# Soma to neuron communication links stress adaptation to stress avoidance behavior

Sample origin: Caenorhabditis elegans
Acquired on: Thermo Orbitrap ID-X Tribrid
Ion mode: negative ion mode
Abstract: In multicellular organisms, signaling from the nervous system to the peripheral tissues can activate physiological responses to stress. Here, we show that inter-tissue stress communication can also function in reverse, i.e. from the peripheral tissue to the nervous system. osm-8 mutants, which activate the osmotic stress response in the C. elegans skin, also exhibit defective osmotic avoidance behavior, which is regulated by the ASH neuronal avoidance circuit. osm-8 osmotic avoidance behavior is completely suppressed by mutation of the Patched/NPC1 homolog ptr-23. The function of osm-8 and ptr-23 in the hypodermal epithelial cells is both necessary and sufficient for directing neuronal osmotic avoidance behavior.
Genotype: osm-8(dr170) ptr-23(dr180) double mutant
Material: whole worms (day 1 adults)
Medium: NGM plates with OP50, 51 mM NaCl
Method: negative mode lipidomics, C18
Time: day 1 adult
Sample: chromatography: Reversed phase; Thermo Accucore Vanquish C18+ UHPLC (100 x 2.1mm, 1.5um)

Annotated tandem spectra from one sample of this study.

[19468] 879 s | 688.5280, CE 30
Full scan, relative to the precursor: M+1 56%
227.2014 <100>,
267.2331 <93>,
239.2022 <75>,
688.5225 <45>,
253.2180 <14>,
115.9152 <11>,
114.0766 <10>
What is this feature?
Ion formula C38H75NO7P-; adduct and structure open. Class: Glycerophospholipids.
Annotated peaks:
  227.2014 C14H27O2-
  239.2022 C15H27O2-
  253.2180 C16H29O2-
  267.2331 C17H31O2-
  688.5225 C38H75NO7P- (precursor)

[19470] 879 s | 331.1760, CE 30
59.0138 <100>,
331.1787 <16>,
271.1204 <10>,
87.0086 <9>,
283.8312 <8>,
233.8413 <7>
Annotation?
Ion formula C16H27O7-; adduct and structure open.
Annotated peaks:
  59.0138 C2H3O2-
  87.0086 C3H3O3-
  331.1787 C16H27O7- (precursor)

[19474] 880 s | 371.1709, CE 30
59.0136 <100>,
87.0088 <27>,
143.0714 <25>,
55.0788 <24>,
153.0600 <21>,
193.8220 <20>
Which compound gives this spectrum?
Ion formula C18H27O8-; adduct and structure open.
Annotated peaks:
  59.0136 C2H3O2-
  87.0088 C3H3O3-
  143.0714 C7H11O3-

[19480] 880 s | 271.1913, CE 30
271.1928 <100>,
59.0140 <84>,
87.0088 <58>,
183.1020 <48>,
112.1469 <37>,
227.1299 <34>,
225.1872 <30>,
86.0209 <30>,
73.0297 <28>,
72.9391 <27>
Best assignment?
Ion formula C15H27O4-; adduct and structure open.
Annotated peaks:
  59.0140 C2H3O2-
  73.0297 C3H5O2-
  87.0088 C3H3O3-
  183.1020 C10H15O3-
  271.1928 C15H27O4- (precursor)

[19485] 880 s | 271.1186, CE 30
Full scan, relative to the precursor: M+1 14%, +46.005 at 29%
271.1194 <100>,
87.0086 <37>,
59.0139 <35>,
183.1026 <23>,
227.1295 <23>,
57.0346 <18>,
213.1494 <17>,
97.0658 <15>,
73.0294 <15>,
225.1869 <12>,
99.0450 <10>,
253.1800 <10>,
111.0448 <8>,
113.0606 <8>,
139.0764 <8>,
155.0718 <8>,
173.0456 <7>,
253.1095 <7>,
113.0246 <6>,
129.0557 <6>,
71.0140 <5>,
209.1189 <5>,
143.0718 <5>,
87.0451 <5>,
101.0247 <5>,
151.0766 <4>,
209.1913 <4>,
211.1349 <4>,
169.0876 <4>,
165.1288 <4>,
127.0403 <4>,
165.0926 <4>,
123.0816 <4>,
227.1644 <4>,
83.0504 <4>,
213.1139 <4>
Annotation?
Ion formula C13H19O6-; adduct and structure open.
Annotated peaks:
  57.0346 C3H5O-
  59.0139 C2H3O2-
  71.0140 C3H3O2-
  73.0294 C3H5O2-
  83.0504 C5H7O-
  87.0086 C3H3O3-
  87.0451 C4H7O2-
  97.0658 C6H9O-
  99.0450 C5H7O2-
  101.0247 C4H5O3-
  111.0448 C6H7O2-
  113.0246 C5H5O3-
  113.0606 C6H9O2-
  123.0816 C8H11O-
  127.0403 C6H7O3-
  129.0557 C6H9O3-
  139.0764 C8H11O2-
  143.0718 C7H11O3-
  151.0766 C9H11O2-
  155.0718 C8H11O3-
  165.0926 C10H13O2-
  165.1288 C11H17O-
  169.0876 C9H13O3-
  173.0456 C7H9O5-
  183.1026 C10H15O3-
  209.1189 C12H17O3-
  213.1139 C11H17O4-
  227.1295 C12H19O4-
  271.1194 C13H19O6- (precursor)

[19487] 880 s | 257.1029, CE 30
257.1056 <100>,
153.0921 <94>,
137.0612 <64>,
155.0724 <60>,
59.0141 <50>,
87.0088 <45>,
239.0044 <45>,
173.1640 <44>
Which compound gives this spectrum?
Ion formula C12H17O6-; adduct and structure open.
Annotated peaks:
  59.0141 C2H3O2-
  87.0088 C3H3O3-
  137.0612 C8H9O2-
  153.0921 C9H13O2-
  257.1056 C12H17O6- (precursor)

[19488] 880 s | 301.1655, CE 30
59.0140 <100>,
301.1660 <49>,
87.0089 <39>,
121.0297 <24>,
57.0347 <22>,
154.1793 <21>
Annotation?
Ion formula C15H25O6-; adduct and structure open.
Annotated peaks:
  57.0347 C3H5O-
  59.0140 C2H3O2-
  87.0089 C3H3O3-
  121.0297 C7H5O2-
  301.1660 C15H25O6- (precursor)

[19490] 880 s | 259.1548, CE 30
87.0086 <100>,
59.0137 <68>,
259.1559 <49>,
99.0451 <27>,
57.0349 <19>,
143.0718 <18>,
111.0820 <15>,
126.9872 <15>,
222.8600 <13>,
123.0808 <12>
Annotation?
Ion formula C13H23O5-; adduct and structure open.
Annotated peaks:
  57.0349 C3H5O-
  59.0137 C2H3O2-
  87.0086 C3H3O3-
  99.0451 C5H7O2-
  111.0820 C7H11O-
  123.0808 C8H11O-
  143.0718 C7H11O3-
  259.1559 C13H23O5- (precursor)

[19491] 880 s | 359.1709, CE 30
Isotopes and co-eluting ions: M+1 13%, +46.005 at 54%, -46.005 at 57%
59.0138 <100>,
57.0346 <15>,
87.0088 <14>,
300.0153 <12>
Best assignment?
Ion formula C17H27O8-; adduct and structure open.
Annotated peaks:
  57.0346 C3H5O-
  59.0138 C2H3O2-
  87.0088 C3H3O3-

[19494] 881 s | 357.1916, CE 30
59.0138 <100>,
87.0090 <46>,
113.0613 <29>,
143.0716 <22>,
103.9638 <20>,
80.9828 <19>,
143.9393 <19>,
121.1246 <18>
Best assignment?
Ion formula C18H29O7-; adduct and structure open.
Annotated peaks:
  59.0138 C2H3O2-
  80.9828 HO5-
  87.0090 C3H3O3-
  113.0613 C6H9O2-
  143.0716 C7H11O3-

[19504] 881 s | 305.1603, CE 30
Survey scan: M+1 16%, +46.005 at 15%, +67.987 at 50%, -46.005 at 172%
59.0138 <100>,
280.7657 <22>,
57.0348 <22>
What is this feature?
Ion formula C14H25O7-; adduct and structure open.
Annotated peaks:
  57.0348 C3H5O-
  59.0138 C2H3O2-

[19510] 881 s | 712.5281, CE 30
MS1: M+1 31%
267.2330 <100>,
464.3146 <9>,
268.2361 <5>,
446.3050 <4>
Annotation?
Ion formula probably C40H75NO7P-.
Annotated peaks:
  267.2330 C17H31O2-
  464.3146 C23H47NO6P-

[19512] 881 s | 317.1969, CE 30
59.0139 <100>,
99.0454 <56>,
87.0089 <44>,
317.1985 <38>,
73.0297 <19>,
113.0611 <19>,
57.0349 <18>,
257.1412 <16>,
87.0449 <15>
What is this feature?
Ion formula C16H29O6-; adduct and structure open.
Annotated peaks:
  57.0349 C3H5O-
  59.0139 C2H3O2-
  73.0297 C3H5O2-
  87.0089 C3H3O3-
  87.0449 C4H7O2-
  99.0454 C5H7O2-
  113.0611 C6H9O2-
  317.1985 C16H29O6- (precursor)

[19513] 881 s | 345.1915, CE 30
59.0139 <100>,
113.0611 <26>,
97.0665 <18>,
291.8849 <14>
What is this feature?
Ion formula C17H29O7-; adduct and structure open.
Annotated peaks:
  59.0139 C2H3O2-
  97.0665 C6H9O-
  113.0611 C6H9O2-

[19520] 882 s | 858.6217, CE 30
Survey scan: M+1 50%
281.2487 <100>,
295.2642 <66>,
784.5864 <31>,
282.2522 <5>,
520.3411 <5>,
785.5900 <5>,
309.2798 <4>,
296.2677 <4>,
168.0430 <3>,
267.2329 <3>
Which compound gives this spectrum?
Level 3: PC 18:1_19:1 | C45H86NO8P | [M+CH3COO]-.
Annotated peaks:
  281.2487 C18H33O2-
  295.2642 C19H35O2-
  309.2798 C20H37O2-
  520.3411 C26H51NO7P-
  784.5864 C44H83NO8P-

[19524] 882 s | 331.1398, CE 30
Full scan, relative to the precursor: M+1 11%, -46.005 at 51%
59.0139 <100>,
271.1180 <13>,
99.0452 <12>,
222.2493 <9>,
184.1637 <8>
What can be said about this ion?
Ion formula C15H23O8-; adduct and structure open.
Annotated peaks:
  59.0139 C2H3O2-
  99.0452 C5H7O2-
  271.1180 C13H19O6-

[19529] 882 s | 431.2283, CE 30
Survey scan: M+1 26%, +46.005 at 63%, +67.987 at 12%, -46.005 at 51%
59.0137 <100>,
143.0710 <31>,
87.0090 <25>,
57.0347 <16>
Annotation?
Ion formula C21H35O9-; adduct and structure open.
Annotated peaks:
  57.0347 C3H5O-
  59.0137 C2H3O2-
  87.0090 C3H3O3-
  143.0710 C7H11O3-

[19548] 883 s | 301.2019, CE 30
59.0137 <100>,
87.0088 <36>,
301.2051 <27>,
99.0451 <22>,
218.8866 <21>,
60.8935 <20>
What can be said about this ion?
Ion formula C16H29O5-; adduct and structure open.
Annotated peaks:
  59.0137 C2H3O2-
  87.0088 C3H3O3-
  99.0451 C5H7O2-
  301.2051 C16H29O5- (precursor)
